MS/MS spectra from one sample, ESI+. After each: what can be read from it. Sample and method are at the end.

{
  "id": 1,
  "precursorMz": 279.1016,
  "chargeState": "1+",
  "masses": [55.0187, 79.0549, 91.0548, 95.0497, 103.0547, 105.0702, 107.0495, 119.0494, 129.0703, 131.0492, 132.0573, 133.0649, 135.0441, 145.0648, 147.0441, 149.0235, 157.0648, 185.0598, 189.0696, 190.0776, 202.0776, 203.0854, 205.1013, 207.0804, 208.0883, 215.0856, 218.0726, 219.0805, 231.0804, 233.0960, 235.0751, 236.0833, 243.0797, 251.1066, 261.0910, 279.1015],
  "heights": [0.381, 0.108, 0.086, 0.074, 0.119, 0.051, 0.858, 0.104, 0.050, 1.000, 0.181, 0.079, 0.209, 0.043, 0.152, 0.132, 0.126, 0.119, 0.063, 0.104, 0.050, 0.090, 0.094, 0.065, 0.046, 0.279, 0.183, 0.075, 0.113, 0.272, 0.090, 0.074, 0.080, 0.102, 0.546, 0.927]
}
The ion is C18H15O3+. Energy setting: 27.5.
Peaks:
  55.0187: C3H3O+
  79.0549: C6H7+
  91.0548: C7H7+
  95.0497: C6H7O+
  103.0547: C8H7+
  105.0702: C8H9+
  107.0495: C7H7O+
  119.0494: C8H7O+
  129.0703: C10H9+
  131.0492: C9H7O+
  132.0573: C9H8O+•
  133.0649: C9H9O+
  135.0441: C8H7O2+
  145.0648: C10H9O+
  147.0441: C9H7O2+
  149.0235: C8H5O3+
  157.0648: C11H9O+
  185.0598: C12H9O2+ (loss of C6H6O)
  189.0696: C15H9+ (loss of C3H6O3)
  190.0776: C15H10+•
  203.0854: C16H11+ (loss of C2H4O3)
  205.1013: C16H13+ (loss of C2H2O3)
  207.0804: C15H11O+ (loss of C3H4O2)
  215.0856: C17H11+ (loss of CH2O2 + H2O)
  218.0726: C16H10O+•
  219.0805: C16H11O+ (loss of C2H4O2)
  231.0804: C17H11O+ (loss of CH4O2)
  233.0960: C17H13O+ (loss of CH2O2)
  235.0751: C16H11O2+ (loss of C2H4O)
  251.1066: C17H15O2+ (loss of CO)
  261.0910: C18H13O2+ (loss of H2O)
  279.1015: precursor

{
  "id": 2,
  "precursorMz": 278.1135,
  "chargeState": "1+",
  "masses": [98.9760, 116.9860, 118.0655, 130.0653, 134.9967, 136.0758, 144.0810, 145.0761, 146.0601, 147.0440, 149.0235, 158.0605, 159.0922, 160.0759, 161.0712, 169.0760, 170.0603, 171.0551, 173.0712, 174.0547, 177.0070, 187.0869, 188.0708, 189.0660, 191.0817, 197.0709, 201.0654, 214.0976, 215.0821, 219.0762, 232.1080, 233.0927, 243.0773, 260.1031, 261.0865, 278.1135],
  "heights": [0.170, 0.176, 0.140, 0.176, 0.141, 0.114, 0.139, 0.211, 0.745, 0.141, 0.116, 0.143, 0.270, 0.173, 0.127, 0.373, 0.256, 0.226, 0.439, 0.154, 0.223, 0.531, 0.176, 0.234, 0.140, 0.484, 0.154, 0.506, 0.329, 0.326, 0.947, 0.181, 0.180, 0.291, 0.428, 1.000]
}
The ion is C13H16N3O4+. Energy setting: 27.5.
Peaks:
  118.0655: C8H8N+
  130.0653: C9H8N+
  136.0758: C8H10NO+
  144.0810: C10H10N+
  145.0761: C9H9N2+
  146.0601: C9H8NO+
  147.0440: C9H7O2+
  149.0235: C8H5O3+
  158.0605: C10H8NO+
  159.0922: C10H11N2+
  160.0759: C10H10NO+
  161.0712: C9H9N2O+
  169.0760: C11H9N2+
  170.0603: C11H8NO+
  171.0551: C10H7N2O+
  173.0712: C10H9N2O+
  174.0547: C10H8NO2+
  187.0869: C11H11N2O+ (loss of C2H5NO3)
  188.0708: C11H10NO2+ (loss of C2H6N2O2)
  189.0660: C10H9N2O2+ (loss of C3H7NO2)
  191.0817: C10H11N2O2+ (loss of C3H5NO2)
  197.0709: C12H9N2O+ (loss of CH7NO3)
  201.0654: C11H9N2O2+ (loss of C2H7NO2)
  214.0976: C12H12N3O+ (loss of CH2O2 + H2O)
  215.0821: C12H11N2O2+ (loss of CH5NO2)
  219.0762: C11H11N2O3+ (loss of C2H5NO)
  232.1080: C12H14N3O2+ (loss of CH2O2)
  233.0927: C12H13N2O3+ (loss of CH3NO)
  243.0773: C13H11N2O3+ (loss of H2O + NH3)
  260.1031: C13H14N3O3+ (loss of H2O)
  278.1135: precursor

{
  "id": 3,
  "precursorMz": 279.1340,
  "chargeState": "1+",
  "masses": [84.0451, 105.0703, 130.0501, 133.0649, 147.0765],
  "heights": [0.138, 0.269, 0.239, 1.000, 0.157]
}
Ion C14H19N2O4+, likely [M+H]+ of C14H18N2O4; structure open. Likely class: Carboxylic acids and derivatives. Energy setting: 27.5.
Candidates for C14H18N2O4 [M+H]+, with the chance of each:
  NC(=O)CCC(NCC=Cc1ccc(O)cc1)C(=O)O (in silico), p=8%
  NC(CCC(=O)NC1CCOc2ccccc21)C(=O)O (in silico), p=5%
  none of these, p=87%
Peaks:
  84.0451: C4H6NO+
  105.0703: C8H9+
  130.0501: C5H8NO3+
  133.0649: C9H9O+
  147.0765: C5H11N2O3+

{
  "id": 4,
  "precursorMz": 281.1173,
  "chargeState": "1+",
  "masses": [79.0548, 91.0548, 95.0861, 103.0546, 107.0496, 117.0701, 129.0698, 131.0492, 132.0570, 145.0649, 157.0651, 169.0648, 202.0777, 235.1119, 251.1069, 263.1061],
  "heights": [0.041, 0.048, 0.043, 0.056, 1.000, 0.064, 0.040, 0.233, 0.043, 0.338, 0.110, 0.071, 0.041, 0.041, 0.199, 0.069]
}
The ion is C18H17O3+. Energy setting: 27.5.
Peaks:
  79.0548: C6H7+
  91.0548: C7H7+
  95.0861: C7H11+
  103.0546: C8H7+
  107.0496: C7H7O+
  117.0701: C9H9+
  129.0698: C10H9+
  131.0492: C9H7O+
  145.0649: C10H9O+
  157.0651: C11H9O+
  169.0648: C12H9O+
  235.1119: C17H15O+ (loss of CH2O2)
  251.1069: C17H15O2+ (loss of CH2O)

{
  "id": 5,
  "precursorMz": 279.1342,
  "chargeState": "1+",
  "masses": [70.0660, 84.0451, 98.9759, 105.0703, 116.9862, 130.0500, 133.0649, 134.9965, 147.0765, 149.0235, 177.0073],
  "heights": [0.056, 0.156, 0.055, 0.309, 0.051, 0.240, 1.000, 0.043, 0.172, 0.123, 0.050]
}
Ion C14H19N2O4+, likely [M+H]+ of C14H18N2O4; structure open. Likely class: Carboxylic acids and derivatives. Energy setting: 27.5.
Candidates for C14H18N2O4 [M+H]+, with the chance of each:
  NC(=O)CCC(NCC=Cc1ccc(O)cc1)C(=O)O (in silico), p=8%
  NC(CCC(=O)NC1CCOc2ccccc21)C(=O)O (in silico), p=5%
  none of these, p=87%
Peaks:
  70.0660: C4H8N+
  84.0451: C4H6NO+
  105.0703: C8H9+
  130.0500: C5H8NO3+
  133.0649: C9H9O+
  147.0765: C5H11N2O3+
  149.0235: C8H5O3+

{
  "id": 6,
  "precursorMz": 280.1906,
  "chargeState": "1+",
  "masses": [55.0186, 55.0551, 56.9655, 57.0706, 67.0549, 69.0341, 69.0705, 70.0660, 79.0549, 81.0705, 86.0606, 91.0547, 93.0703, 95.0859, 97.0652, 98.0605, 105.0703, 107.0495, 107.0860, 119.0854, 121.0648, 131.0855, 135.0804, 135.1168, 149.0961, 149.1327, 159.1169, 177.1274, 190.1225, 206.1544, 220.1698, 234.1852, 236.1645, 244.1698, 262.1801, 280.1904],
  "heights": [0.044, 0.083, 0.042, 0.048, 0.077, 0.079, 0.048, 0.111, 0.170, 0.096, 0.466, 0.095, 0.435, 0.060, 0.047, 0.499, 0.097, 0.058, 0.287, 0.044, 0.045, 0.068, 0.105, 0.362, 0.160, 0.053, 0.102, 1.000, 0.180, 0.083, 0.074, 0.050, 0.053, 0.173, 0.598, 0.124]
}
The ion is C16H26NO3+. Energy setting: 27.5.
Peaks:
  55.0186: C3H3O+
  55.0551: C4H7+
  57.0706: C4H9+
  67.0549: C5H7+
  69.0341: C4H5O+
  69.0705: C5H9+
  70.0660: C4H8N+
  79.0549: C6H7+
  81.0705: C6H9+
  86.0606: C4H8NO+
  91.0547: C7H7+
  93.0703: C7H9+
  95.0859: C7H11+
  97.0652: C6H9O+
  98.0605: C5H8NO+
  105.0703: C8H9+
  107.0495: C7H7O+
  107.0860: C8H11+
  119.0854: C9H11+
  121.0648: C8H9O+
  131.0855: C10H11+
  135.0804: C9H11O+
  135.1168: C10H15+
  149.0961: C10H13O+
  149.1327: C11H17+
  159.1169: C12H15+
  177.1274: C12H17O+
  190.1225: C12H16NO+ (loss of C4H10O2)
  206.1544: C13H20NO+ (loss of C3H6O2)
  220.1698: C14H22NO+ (loss of C2H4O2)
  234.1852: C15H24NO+ (loss of CH2O2)
  236.1645: C14H22NO2+ (loss of C2H4O)
  244.1698: C16H22NO+ (loss of 2 H2O)
  262.1801: C16H24NO2+ (loss of H2O)
  280.1904: precursor

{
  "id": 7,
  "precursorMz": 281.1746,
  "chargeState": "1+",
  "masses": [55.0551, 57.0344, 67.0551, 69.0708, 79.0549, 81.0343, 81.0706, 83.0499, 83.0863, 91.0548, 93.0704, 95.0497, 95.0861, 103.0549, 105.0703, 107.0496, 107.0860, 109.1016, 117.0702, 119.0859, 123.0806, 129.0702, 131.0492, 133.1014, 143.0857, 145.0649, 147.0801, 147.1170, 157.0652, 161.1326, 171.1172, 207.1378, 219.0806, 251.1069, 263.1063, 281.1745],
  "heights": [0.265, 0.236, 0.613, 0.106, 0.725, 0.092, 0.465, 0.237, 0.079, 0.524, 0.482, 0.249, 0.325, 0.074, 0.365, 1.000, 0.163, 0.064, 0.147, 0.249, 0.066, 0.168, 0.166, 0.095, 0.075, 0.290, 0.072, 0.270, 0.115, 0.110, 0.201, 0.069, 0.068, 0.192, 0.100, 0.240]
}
The ion is C16H25O4+. Energy setting: 27.5.
Peaks:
  55.0551: C4H7+
  57.0344: C3H5O+
  67.0551: C5H7+
  69.0708: C5H9+
  79.0549: C6H7+
  81.0343: C5H5O+
  81.0706: C6H9+
  83.0499: C5H7O+
  83.0863: C6H11+
  91.0548: C7H7+
  93.0704: C7H9+
  95.0497: C6H7O+
  95.0861: C7H11+
  103.0549: C8H7+
  105.0703: C8H9+
  107.0496: C7H7O+
  107.0860: C8H11+
  109.1016: C8H13+
  117.0702: C9H9+
  119.0859: C9H11+
  123.0806: C8H11O+
  129.0702: C10H9+
  131.0492: C9H7O+
  133.1014: C10H13+
  143.0857: C11H11+
  145.0649: C10H9O+
  147.0801: C10H11O+
  147.1170: C11H15+
  161.1326: C12H17+
  171.1172: C13H15+
  207.1378: C13H19O2+ (loss of C3H6O2)
  281.1745: precursor

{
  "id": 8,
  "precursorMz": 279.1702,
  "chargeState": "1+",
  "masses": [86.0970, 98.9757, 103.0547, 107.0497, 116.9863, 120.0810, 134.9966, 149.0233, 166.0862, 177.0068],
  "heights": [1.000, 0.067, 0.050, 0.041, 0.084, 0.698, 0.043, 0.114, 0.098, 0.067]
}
Formula C15H22N2O3, ion [M+H]+. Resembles H-Leu-Phe-OH (CC(C)CC(N)C(=O)NC(Cc1ccccc1)C(=O)O) but not peak for peak; possibly an isomer. Belongs to Carboxylic acids and derivatives. Energy setting: 27.5.
Peaks:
  86.0970: C5H12N+
  120.0810: C8H10N+
  149.0233: C8H5O3+
  166.0862: C9H12NO2+

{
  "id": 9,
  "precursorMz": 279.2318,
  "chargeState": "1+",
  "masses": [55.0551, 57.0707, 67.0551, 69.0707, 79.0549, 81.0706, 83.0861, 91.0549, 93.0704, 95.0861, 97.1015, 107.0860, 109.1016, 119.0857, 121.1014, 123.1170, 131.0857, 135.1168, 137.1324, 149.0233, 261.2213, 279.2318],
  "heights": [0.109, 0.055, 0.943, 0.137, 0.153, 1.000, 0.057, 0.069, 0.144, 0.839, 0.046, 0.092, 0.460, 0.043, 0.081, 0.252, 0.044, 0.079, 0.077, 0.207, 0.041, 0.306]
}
The ion is C18H31O2+. Likely class: Fatty Acyls. Energy setting: 27.5.
Peaks:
  55.0551: C4H7+
  57.0707: C4H9+
  67.0551: C5H7+
  69.0707: C5H9+
  79.0549: C6H7+
  81.0706: C6H9+
  83.0861: C6H11+
  91.0549: C7H7+
  93.0704: C7H9+
  95.0861: C7H11+
  97.1015: C7H13+
  107.0860: C8H11+
  109.1016: C8H13+
  119.0857: C9H11+
  121.1014: C9H13+
  123.1170: C9H15+
  131.0857: C10H11+
  135.1168: C10H15+
  137.1324: C10H17+
  261.2213: C18H29O+ (loss of H2O)
  279.2318: precursor

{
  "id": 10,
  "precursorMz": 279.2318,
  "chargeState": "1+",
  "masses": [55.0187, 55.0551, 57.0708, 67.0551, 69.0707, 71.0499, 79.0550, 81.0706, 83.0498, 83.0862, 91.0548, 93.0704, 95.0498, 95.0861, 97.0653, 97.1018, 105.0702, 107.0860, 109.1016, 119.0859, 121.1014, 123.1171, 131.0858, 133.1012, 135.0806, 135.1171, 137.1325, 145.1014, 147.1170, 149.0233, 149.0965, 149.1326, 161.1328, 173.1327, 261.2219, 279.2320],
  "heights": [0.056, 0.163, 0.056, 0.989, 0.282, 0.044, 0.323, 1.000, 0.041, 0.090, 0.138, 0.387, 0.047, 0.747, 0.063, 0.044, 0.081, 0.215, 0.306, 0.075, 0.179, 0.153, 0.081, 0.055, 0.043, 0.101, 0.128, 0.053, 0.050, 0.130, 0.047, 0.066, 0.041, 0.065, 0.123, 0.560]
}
The ion is C18H31O2+. Likely class: Fatty Acyls. Energy setting: 27.5.
Peaks:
  55.0187: C3H3O+
  55.0551: C4H7+
  57.0708: C4H9+
  67.0551: C5H7+
  69.0707: C5H9+
  71.0499: C4H7O+
  79.0550: C6H7+
  81.0706: C6H9+
  83.0498: C5H7O+
  83.0862: C6H11+
  91.0548: C7H7+
  93.0704: C7H9+
  95.0498: C6H7O+
  95.0861: C7H11+
  97.0653: C6H9O+
  97.1018: C7H13+
  105.0702: C8H9+
  107.0860: C8H11+
  109.1016: C8H13+
  119.0859: C9H11+
  121.1014: C9H13+
  123.1171: C9H15+
  131.0858: C10H11+
  133.1012: C10H13+
  135.0806: C9H11O+
  135.1171: C10H15+
  137.1325: C10H17+
  145.1014: C11H13+
  147.1170: C11H15+
  149.0965: C10H13O+
  149.1326: C11H17+
  161.1328: C12H17+
  261.2219: C18H29O+ (loss of H2O)
  279.2320: precursor

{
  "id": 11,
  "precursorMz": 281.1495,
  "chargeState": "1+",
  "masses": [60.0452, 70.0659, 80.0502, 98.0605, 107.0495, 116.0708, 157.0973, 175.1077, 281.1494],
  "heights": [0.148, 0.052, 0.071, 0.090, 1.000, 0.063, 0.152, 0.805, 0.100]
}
Ion C14H21N2O4+, likely [M+H]+ of C14H20N2O4; structure open. Energy setting: 27.5.
Candidates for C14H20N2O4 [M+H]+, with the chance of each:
  CC(=O)NCC1OCC(NCc2ccccc2O)C1O (in silico), p=18%
  none of these, p=82%
Peaks:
  60.0452: C2H6NO+
  70.0659: C4H8N+
  80.0502: C5H6N+
  98.0605: C5H8NO+
  107.0495: C7H7O+
  116.0708: C5H10NO2+
  157.0973: C7H13N2O2+
  175.1077: C7H15N2O3+
  281.1494: precursor

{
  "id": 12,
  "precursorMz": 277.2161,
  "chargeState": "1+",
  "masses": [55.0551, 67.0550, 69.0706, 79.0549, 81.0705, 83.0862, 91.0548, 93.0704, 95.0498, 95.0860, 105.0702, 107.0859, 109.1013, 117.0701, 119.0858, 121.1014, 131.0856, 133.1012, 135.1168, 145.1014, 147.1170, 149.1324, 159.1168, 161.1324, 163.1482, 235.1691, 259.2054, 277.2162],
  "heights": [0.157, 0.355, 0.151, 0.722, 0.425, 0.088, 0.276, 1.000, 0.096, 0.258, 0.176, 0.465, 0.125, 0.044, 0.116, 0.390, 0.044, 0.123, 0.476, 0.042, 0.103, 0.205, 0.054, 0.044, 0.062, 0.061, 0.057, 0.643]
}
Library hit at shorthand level: FA 18:3;O | C18H30O3 | [M+H-H2O]+. Belongs to fatty acid. Energy setting: 27.5.
Peaks:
  55.0551: C4H7+
  67.0550: C5H7+
  69.0706: C5H9+
  79.0549: C6H7+
  81.0705: C6H9+
  83.0862: C6H11+
  91.0548: C7H7+
  93.0704: C7H9+
  95.0498: C6H7O+
  95.0860: C7H11+
  105.0702: C8H9+
  107.0859: C8H11+
  109.1013: C8H13+
  117.0701: C9H9+
  119.0858: C9H11+
  121.1014: C9H13+
  131.0856: C10H11+
  133.1012: C10H13+
  135.1168: C10H15+
  145.1014: C11H13+
  147.1170: C11H15+
  149.1324: C11H17+
  159.1168: C12H15+
  161.1324: C12H17+
  163.1482: C12H19+
  235.1691: C15H23O2+ (loss of C3H6)
  259.2054: C18H27O+ (loss of H2O)
  277.2162: precursor

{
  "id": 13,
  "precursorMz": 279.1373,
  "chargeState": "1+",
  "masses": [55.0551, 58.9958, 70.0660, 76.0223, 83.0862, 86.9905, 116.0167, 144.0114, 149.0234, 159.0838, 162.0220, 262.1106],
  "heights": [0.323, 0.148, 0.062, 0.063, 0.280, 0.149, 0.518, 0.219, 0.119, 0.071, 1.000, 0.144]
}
The ion is C11H23N2O4S+. Likely class: Carboxylic acids and derivatives. Energy setting: 27.5.
Peaks:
  55.0551: C4H7+
  58.9958: C2H3S+
  70.0660: C4H8N+
  76.0223: C2H6NS+
  83.0862: C6H11+
  86.9905: C3H3OS+
  116.0167: C4H6NOS+
  144.0114: C5H6NO2S+
  149.0234: C8H5O3+
  159.0838: C8H15OS+
  162.0220: C5H8NO3S+
  262.1106: C11H20NO4S+ (loss of NH3)

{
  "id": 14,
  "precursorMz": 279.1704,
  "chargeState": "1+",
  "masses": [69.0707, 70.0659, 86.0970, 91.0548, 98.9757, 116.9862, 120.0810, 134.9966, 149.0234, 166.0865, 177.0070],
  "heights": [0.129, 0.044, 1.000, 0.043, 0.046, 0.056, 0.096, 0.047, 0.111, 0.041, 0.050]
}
Ion C15H23N2O3+, likely [M+H]+ of C15H22N2O3; structure open. Likely class: Carboxylic acids and derivatives. Energy setting: 27.5.
Candidates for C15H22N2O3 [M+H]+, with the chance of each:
  H-Ile-Phe, CCC(C)C(N)C(=O)NC(Cc1ccccc1)C(=O)O, p=17%
  H-Leu-Phe-OH, CC(C)CC(N)C(=O)NC(Cc1ccccc1)C(=O)O, p=6%
  none of these, p=77%
Peaks:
  69.0707: C5H9+
  70.0659: C4H8N+
  86.0970: C5H12N+
  91.0548: C7H7+
  120.0810: C8H10N+
  149.0234: C8H5O3+
  166.0865: C9H12NO2+

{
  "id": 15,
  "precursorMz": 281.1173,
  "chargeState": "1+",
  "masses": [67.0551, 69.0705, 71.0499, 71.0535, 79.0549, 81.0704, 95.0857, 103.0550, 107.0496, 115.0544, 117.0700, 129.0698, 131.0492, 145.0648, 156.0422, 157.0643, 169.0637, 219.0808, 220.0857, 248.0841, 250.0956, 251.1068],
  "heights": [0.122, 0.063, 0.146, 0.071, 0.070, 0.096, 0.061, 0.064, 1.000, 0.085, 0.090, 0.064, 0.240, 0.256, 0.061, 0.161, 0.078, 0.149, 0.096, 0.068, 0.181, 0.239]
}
The ion is C18H17O3+. Energy setting: 27.5.
Peaks:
  67.0551: C5H7+
  69.0705: C5H9+
  71.0499: C4H7O+
  79.0549: C6H7+
  81.0704: C6H9+
  95.0857: C7H11+
  103.0550: C8H7+
  107.0496: C7H7O+
  115.0544: C9H7+
  117.0700: C9H9+
  129.0698: C10H9+
  131.0492: C9H7O+
  145.0648: C10H9O+
  157.0643: C11H9O+
  219.0808: C16H11O+ (loss of C2H6O2)
  251.1068: C17H15O2+ (loss of CH2O)

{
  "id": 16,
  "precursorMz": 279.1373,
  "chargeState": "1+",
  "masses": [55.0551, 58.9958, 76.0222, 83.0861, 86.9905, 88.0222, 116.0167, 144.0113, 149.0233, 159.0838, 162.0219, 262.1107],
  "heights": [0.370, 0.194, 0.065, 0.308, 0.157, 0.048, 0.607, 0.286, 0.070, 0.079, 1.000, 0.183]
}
The ion is C11H23N2O4S+. Likely class: Carboxylic acids and derivatives. Energy setting: 27.5.
Peaks:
  55.0551: C4H7+
  58.9958: C2H3S+
  76.0222: C2H6NS+
  83.0861: C6H11+
  86.9905: C3H3OS+
  88.0222: C3H6NS+
  116.0167: C4H6NOS+
  144.0113: C5H6NO2S+
  149.0233: C8H5O3+
  159.0838: C8H15OS+
  162.0219: C5H8NO3S+
  262.1107: C11H20NO4S+ (loss of NH3)

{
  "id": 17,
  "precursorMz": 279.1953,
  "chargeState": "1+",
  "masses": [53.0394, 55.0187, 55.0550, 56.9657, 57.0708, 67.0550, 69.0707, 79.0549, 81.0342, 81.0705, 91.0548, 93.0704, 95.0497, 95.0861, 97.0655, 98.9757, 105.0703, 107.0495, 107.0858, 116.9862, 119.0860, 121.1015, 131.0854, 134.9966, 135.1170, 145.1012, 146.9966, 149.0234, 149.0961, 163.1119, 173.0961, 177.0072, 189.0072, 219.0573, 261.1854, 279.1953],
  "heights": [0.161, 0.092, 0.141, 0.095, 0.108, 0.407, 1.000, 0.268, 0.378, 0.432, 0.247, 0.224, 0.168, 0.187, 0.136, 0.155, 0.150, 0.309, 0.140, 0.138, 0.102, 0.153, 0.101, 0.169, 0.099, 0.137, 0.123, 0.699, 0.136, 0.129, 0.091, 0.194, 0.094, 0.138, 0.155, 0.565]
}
The ion is C17H27O3+. Energy setting: 27.5.
Peaks:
  53.0394: C4H5+
  55.0187: C3H3O+
  55.0550: C4H7+
  57.0708: C4H9+
  67.0550: C5H7+
  69.0707: C5H9+
  79.0549: C6H7+
  81.0342: C5H5O+
  81.0705: C6H9+
  91.0548: C7H7+
  93.0704: C7H9+
  95.0497: C6H7O+
  95.0861: C7H11+
  97.0655: C6H9O+
  105.0703: C8H9+
  107.0495: C7H7O+
  107.0858: C8H11+
  119.0860: C9H11+
  121.1015: C9H13+
  131.0854: C10H11+
  135.1170: C10H15+
  145.1012: C11H13+
  149.0961: C10H13O+
  163.1119: C11H15O+
  261.1854: C17H25O2+ (loss of H2O)
  279.1953: precursor

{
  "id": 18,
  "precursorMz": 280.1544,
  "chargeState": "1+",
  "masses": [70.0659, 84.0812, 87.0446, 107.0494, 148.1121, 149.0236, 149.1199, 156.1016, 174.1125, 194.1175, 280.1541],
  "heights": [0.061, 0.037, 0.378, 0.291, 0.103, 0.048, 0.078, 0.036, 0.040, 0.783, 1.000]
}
The ion is C15H22NO4+. Energy setting: 27.5.
Peaks:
  70.0659: C4H8N+
  84.0812: C5H10N+
  87.0446: C4H7O2+
  107.0494: C7H7O+
  148.1121: C10H14N+
  149.0236: C8H5O3+
  156.1016: C8H14NO2+
  174.1125: C8H16NO3+
  194.1175: C11H16NO2+ (loss of C4H6O2)
  280.1541: precursor

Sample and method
Organism listed for the study: Cucurbita moschata
Mass spectrometer: Q Exactive
Dataset: Reference metabolome of Cucurbita moschata, several tissues, redundant spectra removed
